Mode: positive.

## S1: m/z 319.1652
166.086 999 C9H12NO2+
194.082 836 C10H12NO3+
148.076 819 C9H10NO+
251.059 577
301.154 358 C17H21N2O3+
196.097 306 C10H14NO3+
99.081 306 C6H11O+
97.065 286 C6H9O+
273.160 258 C16H21N2O2+
136.076 258 C8H10NO+
152.071 232 C8H10NO2+
256.097 206 C15H14NO3+
102.091 186 C5H12NO+
81.070 185 C6H9+
101.060 160 C5H9O2+
91.889 154
99.044 151 C5H7O2+
95.086 150 C7H11+
Interpretation: Ion C17H23N2O4+, likely [M+H]+ of C17H22N2O4; structure open. (p = 0.79). Elutes at 202 s.
Possible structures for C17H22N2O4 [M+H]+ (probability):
- CCc1c(Cc2[nH]c(C(=O)O)c(C)c2CC)[nH]c(C(=O)O)c1C (22%)
- other (78%)

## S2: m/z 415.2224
397.212 999 C23H29N2O4+
415.224 678 precursor
190.086 284 C11H12NO2+
398.215 276
383.196 178 C22H27N2O4+
238.143 119 C13H20NO3+
110.097 109 C7H12N+
160.076 98 C10H10NO+
136.076 96 C8H10NO+
290.102 92 C15H16NO5+
226.144 87 C12H20NO3+
108.081 87 C7H10N+
174.092 82 C11H12NO+
365.186 77 C22H25N2O3+
399.186 73
395.196 69
384.200 66
398.178 62
Interpretation: The ion is C23H31N2O5+. (p = 1.00). Elutes at 204 s.

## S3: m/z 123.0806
123.081 999 precursor
79.018 600 C5H3O+
88.023 274
56.965 175
70.013 142
100.024 54
81.070 35 C6H9+
81.014 20
95.085 20
Interpretation: The ion is C8H11O+. May be an in-source fragment. (p = 1.00). Elutes at 207 s.

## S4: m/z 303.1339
285.123 999 C16H17N2O3+
257.128 746 C15H17N2O2+
243.112 289 C14H15N2O2+
90.977 279
286.127 207
303.134 158 precursor
229.133 114 C14H17N2O+
258.132 95
180.102 92 C10H14NO2+
191.107 79 C12H15O2+
228.090 68
91.888 67
240.103 54 C15H14NO2+
244.116 50
99.044 49 C5H7O2+
122.060 47 C7H8NO+
212.107 47 C14H14NO+
121.101 46 C9H13+
Interpretation: The ion is C16H19N2O4+. (p = 1.00). Elutes at 209 s.

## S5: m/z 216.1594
170.118 999 C9H16NO2+
62.060 404 C2H8NO+
125.096 396 C8H13O+
123.080 372 C8H11O+
107.086 351 C8H11+
97.101 341 C7H13+
198.149 266 C11H20NO2+
80.948 266
135.081 262 C9H11O+
153.091 261 C9H13O2+
152.107 143 C9H14NO+
67.055 140 C5H7+
109.101 125 C8H13+
97.065 125 C6H9O+
83.086 124 C6H11+
124.084 118
55.055 117 C4H7+
142.123 116 C8H16NO+
Interpretation: Ion C11H22NO3+, likely [M+H]+ of C11H21NO3; structure open. (p = 0.73). Elutes at 209 s.
Possible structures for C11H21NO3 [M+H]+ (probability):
- ethyl 9-amino-9-oxononanoate, CCOC(=O)CCCCCCCC(N)=O (35%)
- other (65%)

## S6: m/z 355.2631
355.263 999 precursor
213.164 212 C16H21+
147.117 194 C11H15+
81.070 163 C6H9+
105.070 162 C8H9+
107.085 160 C8H11+
145.101 156 C11H13+
121.101 150 C9H13+
119.086 149 C9H11+
93.070 139 C7H9+
133.101 139 C10H13+
337.252 131 C24H33O+
159.117 128 C12H15+
95.085 121 C7H11+
161.132 91 C12H17+
241.195 86 C18H25+
131.086 86 C10H11+
319.242 81 C24H31+
Interpretation: The ion is C24H35O2+. Likely class: Steroids and steroid derivatives. (p = 1.00). Elutes at 213 s.

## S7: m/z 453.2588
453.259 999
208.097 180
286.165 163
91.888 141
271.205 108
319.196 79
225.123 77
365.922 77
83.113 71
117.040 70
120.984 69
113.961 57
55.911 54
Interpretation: Unknown. Elutes at 213 s.

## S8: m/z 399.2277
399.228 999 precursor
174.091 563 C11H12NO+
226.144 279 C12H20NO3+
238.144 253 C13H20NO3+
110.096 136 C7H12N+
367.201 87 C22H27N2O3+
175.095 64
200.107 39 C13H14NO+
115.039 37
168.102 37 C9H14NO2+
239.147 34
227.147 33
368.204 32
129.055 30 C6H9O3+
194.118 29 C11H16NO2+
159.068 25
171.102 18 C9H15O3+
56.050 18
Interpretation: C23H30N2O4, seen as [M+H]+. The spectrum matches Mitragynine, CCC1CN2CCc3c([nH]c4cccc(OC)c34)C2CC1C(=COC)C(=O)OC (MSI level 2). Belongs to Alkaloids and derivatives > Corynanthean-type alkaloids. Elutes at 213 s.

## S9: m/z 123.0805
123.081 999 precursor
79.018 909 C5H3O+
88.023 337
56.965 229
70.013 226
100.024 47
81.070 33
95.086 30
Interpretation: Ion C8H11O+, likely [M+H]+ of C8H10O; structure open. (p = 0.99). Elutes at 218 s.

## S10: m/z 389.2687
149.023 999 C8H5O3+
353.248 215 C24H33O2+
307.242 157 C23H31+
71.086 132 C5H11+
57.070 130 C4H9+
167.034 104 C8H7O4+
203.034 98
335.237 91 C24H31O+
145.101 84 C11H13+
243.138 78 C16H19O2+
325.253 77 C23H33O+
371.258 65 C24H35O3+
107.085 62 C8H11+
159.117 59 C12H15+
147.117 58 C11H15+
161.133 52 C12H17+
354.250 48
93.070 47 C7H9+
Interpretation: The ion is C24H37O4+. Likely class: Steroids and steroid derivatives. (p = 1.00). Elutes at 219 s.

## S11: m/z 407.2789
353.247 999 C24H33O2+
221.044 848
307.242 554 C23H31+
371.257 544 C24H35O3+
213.164 486 C16H21+
335.236 358 C24H31O+
354.251 323
243.137 307
231.175 285 C16H23O+
325.253 279 C23H33O+
109.102 270 C8H13+
389.269 261 C24H37O4+
197.133 225 C15H17+
211.148 221 C16H19+
199.149 220 C15H19+
145.102 219 C11H13+
355.264 202
372.262 197
Interpretation: Formula C24H38O5, ion [M+H]+. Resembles 3-alpha-7-beta-12-keto (C(CC(C)C1CCC2C3C(O)CC4CC(O)CCC4(C)C3CC(=O)C12C)C(=O)O) but not peak for peak; possibly an isomer. Class: Lipids and lipid-like molecules > Steroids and steroid derivatives. Elutes at 223 s.

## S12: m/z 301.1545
301.155 999 precursor
273.160 175 C16H21N2O2+
259.144 38 C15H19N2O2+
242.141 37 C15H18N2O+•
123.117 36 C9H15+
99.044 33 C5H7O2+
274.162 28
249.185 28
227.118 28 C14H15N2O+
97.065 26 C6H9O+
120.081 24 C8H10N+
241.134 24 C15H17N2O+
214.147 21 C14H18N2+•
257.164 20
95.086 19 C7H11+
107.085 18 C8H11+
135.117 17 C10H15+
113.060 16 C6H9O2+
Interpretation: The ion is C17H21N2O3+. (p = 0.94). Elutes at 234 s.

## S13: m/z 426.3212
355.263 999 C24H35O2+
373.273 957 C24H37O3+
356.266 314
374.277 295
337.252 210 C24H33O+
161.132 121 C12H17+
247.169 115
147.117 100 C11H15+
159.117 82 C12H15+
211.148 77
319.242 68
213.164 67 C16H21+
145.101 63 C11H13+
133.101 63 C10H13+
107.085 62 C8H11+
338.256 59
119.086 58 C9H11+
175.148 51
Interpretation: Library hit: cholic acid; C24H40O5; [M+NH4]+; CC(CCC(=O)O)C1CCC2C3C(O)CC4CC(O)CCC4(C)C3CC(O)C12C. Belongs to Lipids and lipid-like molecules / Steroids and steroid derivatives. Elutes at 236 s.

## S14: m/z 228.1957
95.085 999 C7H11+
109.101 732 C8H13+
175.148 678 C13H19+
81.070 475 C6H9+
83.086 431 C6H11+
69.070 289 C5H9+
67.055 269 C5H7+
97.101 269 C7H13+
193.159 251 C13H21O+
119.086 219 C9H11+
133.101 217 C10H13+
55.055 170 C4H7+
111.081 170 C7H11O+
147.117 167 C11H15+
228.196 152 precursor
97.065 135 C6H9O+
123.081 132 C8H11O+
93.070 132 C7H9+
Interpretation: The ion is C13H26NO2+. Likely class: Fatty Acyls. (p = 1.00). Elutes at 237 s.

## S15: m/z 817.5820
355.263 999 C24H35O2+
373.273 642 C24H37O3+
356.266 245
374.277 171
337.253 154 C24H33O+
247.169 102 C16H23O2+
159.117 67 C12H15+
319.242 63 C24H31+
213.164 58 C16H21+
147.117 57 C11H15+
161.132 56 C12H17+
211.148 56 C16H19+
245.154 53 C16H21O2+
145.101 44 C11H13+
107.086 43 C8H11+
199.148 42 C15H19+
119.086 42 C9H11+
261.185 39
Interpretation: The ion is C48H81O10+. Likely class: Steroids and steroid derivatives. (p = 1.00). Elutes at 238 s.
Possible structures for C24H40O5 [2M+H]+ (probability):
- cholic acid, CC(CCC(=O)O)C1CCC2C3C(O)CC4CC(O)CCC4(C)C3CC(O)C12C (30%)
- other (70%)

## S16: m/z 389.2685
353.247 999 C24H33O2+
335.237 768 C24H31O+
371.258 365 C24H35O3+
317.226 319 C24H29+
354.251 299
271.169 298 C18H23O2+
245.154 255 C16H21O2+
253.159 228
336.240 224
235.148 215
227.143 193 C16H19O+
95.085 192 C7H11+
243.138 187 C16H19O2+
149.023 173 C8H5O3+
209.133 167 C16H17+
145.101 165 C11H13+
307.242 160 C23H31+
199.148 146 C15H19+
Interpretation: The ion is C24H37O4+. Likely class: Steroids and steroid derivatives. (p = 1.00). Elutes at 241 s.

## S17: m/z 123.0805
79.018 999 C5H3O+
123.081 844 precursor
88.023 395
70.013 309
56.965 244
100.024 48
81.070 40 C6H9+
81.014 33
83.060 31
Interpretation: Ion C8H11O+, likely [M+H]+ of C8H10O; structure open. (p = 0.99). Elutes at 242 s.

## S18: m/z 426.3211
355.263 999 C24H35O2+
373.273 483 C24H37O3+
356.266 313
374.277 139
213.164 118 C16H21+
159.117 92 C12H15+
147.117 91 C11H15+
161.132 91 C12H17+
337.252 87 C24H33O+
145.101 82 C11H13+
133.101 75 C10H13+
319.242 74
245.153 73
199.148 72 C15H19+
107.086 65 C8H11+
119.086 55 C9H11+
95.085 55 C7H11+
261.185 53
Interpretation: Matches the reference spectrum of cholic acid. Formula C24H40O5, ion [M+NH4]+, structure CC(CCC(=O)O)C1CCC2C3C(O)CC4CC(O)CCC4(C)C3CC(O)C12C. Class: Steroids and steroid derivatives. Elutes at 254 s.

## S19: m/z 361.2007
325.180 999 C21H25O3+
343.190 773 C21H27O4+
297.185 554 C20H25O2+
287.128 490 C17H19O4+
269.117 262
123.044 244 C7H7O2+
326.183 240
241.122 216 C16H17O2+
344.194 208
191.107 180 C12H15O2+
119.086 177 C9H11+
298.188 127
179.107 123 C11H15O2+
165.091 114 C10H13O2+
147.081 92 C10H11O+
288.131 88
93.070 79 C7H9+
270.121 68
Interpretation: The ion is C21H29O5+. (p = 1.00). Elutes at 255 s.

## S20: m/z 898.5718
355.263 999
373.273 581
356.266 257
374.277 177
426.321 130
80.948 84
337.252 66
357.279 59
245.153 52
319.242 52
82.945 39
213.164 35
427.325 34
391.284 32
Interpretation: No confident match or formula. Elutes at 258 s.

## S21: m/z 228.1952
95.086 999 C7H11+
109.101 646 C8H13+
175.148 632 C13H19+
83.086 463 C6H11+
81.070 445 C6H9+
67.055 296 C5H7+
193.159 255 C13H21O+
97.101 245 C7H13+
69.070 234 C5H9+
133.102 213 C10H13+
55.055 196 C4H7+
119.086 173 C9H11+
93.070 153 C7H9+
151.148 150 C11H19+
147.117 126 C11H15+
107.086 121 C8H11+
96.089 119
123.117 114 C9H15+
Interpretation: The ion is C13H26NO2+. Likely class: Fatty Acyls. (p = 1.00). Elutes at 259 s.

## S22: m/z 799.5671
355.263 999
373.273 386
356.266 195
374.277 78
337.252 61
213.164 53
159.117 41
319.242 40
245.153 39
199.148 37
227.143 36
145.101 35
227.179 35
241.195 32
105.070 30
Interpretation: No confident match or formula. Elutes at 259 s.

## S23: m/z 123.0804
79.018 999 C5H3O+
123.081 897 precursor
88.023 378
56.965 320
70.013 295
100.024 63
81.070 62 C6H9+
83.060 40
84.045 36
Interpretation: Ion C8H11O+, likely [M+H]+ of C8H10O; structure open. (p = 0.99). Elutes at 260 s.

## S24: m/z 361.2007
301.143 999 C18H21O4+
316.167 461 C19H24O4+•
286.156 436 C18H22O3+•
329.175 281 C20H25O4+
229.086 218 C14H13O3+
301.179 206 C19H25O3+
302.147 203
231.138 156 C15H19O2+
361.201 143 precursor
316.204 139 C20H28O3+•
95.086 135 C7H11+
97.065 127 C6H9O+
81.070 125 C6H9+
99.044 122 C5H7O2+
75.044 121 C3H7O2+
317.170 111
109.101 108 C8H13+
343.190 108 C21H27O4+
Interpretation: The ion is C21H29O5+. (p = 0.99). Elutes at 267 s.

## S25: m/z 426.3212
355.263 999 C24H35O2+
373.273 307 C24H37O3+
356.266 267
213.163 102 C16H21+
95.085 88 C7H11+
319.241 79
81.070 78 C6H9+
135.117 68 C10H15+
145.102 67 C11H13+
159.117 66 C12H15+
161.133 64 C12H17+
107.086 63 C8H11+
337.253 61 C24H33O+
227.143 61 C16H19O+
374.277 61
147.117 59 C11H15+
199.149 51 C15H19+
119.086 50 C9H11+
Interpretation: Tentative: cholic acid (C24H40O5, [M+NH4]+), CC(CCC(=O)O)C1CCC2C3C(O)CC4CC(O)CCC4(C)C3CC(O)C12C, or a close isomer. (Lipids and lipid-like molecules / Steroids and steroid derivatives). Elutes at 276 s.

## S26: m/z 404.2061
105.070 999 C8H9+
121.065 379 C8H9O+
119.049 271 C8H7O+
106.073 107
147.065 82 C6H11O4+
69.034 73 C4H5O+
267.123 61 C14H19O5+
229.143 56 C12H21O4+
95.085 50 C7H11+
123.080 44 C8H11O+
93.070 42 C7H9+
85.029 41 C4H5O2+
129.055 41 C6H9O3+
89.059 40
109.101 39
95.049 39
99.044 38
255.973 36
Interpretation: Ion C22H30NO6+, likely [M+NH4]+ of C22H26O6; structure open. (p = 0.93). Elutes at 279 s.
Possible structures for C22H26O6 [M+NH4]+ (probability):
- Cc1ccc(C2OC3COC(c4ccc(C)cc4)OC3C(C(O)CO)O2)cc1 (47%)
- Cc1ccc(C2OCC(C(O)C(O)C3COC(c4ccc(C)cc4)O3)O2)cc1 (9%)
- Cc1ccccc1C1OC2COC(c3ccccc3C)OC2C(C(O)CO)O1 (4%)
- Cc1ccc(C2OCC(C3OC(c4ccc(C)cc4)OC3C(O)CO)O2)cc1 (3%)
- other (37%)

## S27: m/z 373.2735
119.049 999 C8H7O+
221.044 722
355.263 574 C24H35O2+
145.101 509 C11H13+
105.070 366 C8H9+
309.258 339 C23H33+
81.070 222 C6H9+
107.086 200 C8H11+
95.086 186 C7H11+
199.148 183 C15H19+
159.117 164 C12H15+
337.252 164 C24H33O+
149.133 158 C11H17+
62.060 141
147.117 140 C11H15+
90.977 137
133.101 136 C10H13+
356.266 133
Interpretation: The ion is C24H37O3+. May be an in-source fragment. (p = 0.99). Elutes at 281 s.

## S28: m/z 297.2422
279.232 999 C18H31O2+
81.070 949 C6H9+
95.085 877 C7H11+
71.086 513 C5H11+
67.054 499 C5H7+
109.101 450 C8H13+
99.080 421 C6H11O+
147.117 389 C11H15+
121.101 387 C9H13+
83.086 321 C6H11+
261.222 320 C18H29O+
69.070 319 C5H9+
97.101 318 C7H13+
135.117 311 C10H15+
123.117 289 C9H15+
107.085 276 C8H11+
93.070 238 C7H9+
57.070 219 C4H9+
Interpretation: The ion is C18H33O3+. (p = 1.00). Elutes at 290 s.

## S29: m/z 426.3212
355.263 999 C24H35O2+
373.273 364 C24H37O3+
356.267 242
95.086 138 C7H11+
81.070 135 C6H9+
140.107 110
159.117 108 C12H15+
126.055 106
93.070 99 C7H9+
108.044 98
109.101 97 C8H13+
374.277 96
107.086 90 C8H11+
83.086 87 C6H11+
337.253 86 C24H33O+
227.143 82 C16H19O+
91.889 81
426.321 79 precursor
Interpretation: The ion is C24H44NO5+. Likely class: Steroids and steroid derivatives. (p = 1.00). Elutes at 291 s.

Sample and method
Species: Homo sapiens
Instrument: Q Exactive
Study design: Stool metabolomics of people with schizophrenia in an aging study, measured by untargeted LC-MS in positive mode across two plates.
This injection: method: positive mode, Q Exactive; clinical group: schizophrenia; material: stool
Study: Schizophrenia and aging study
Tags: Metabolomics, Stool, LC/MS
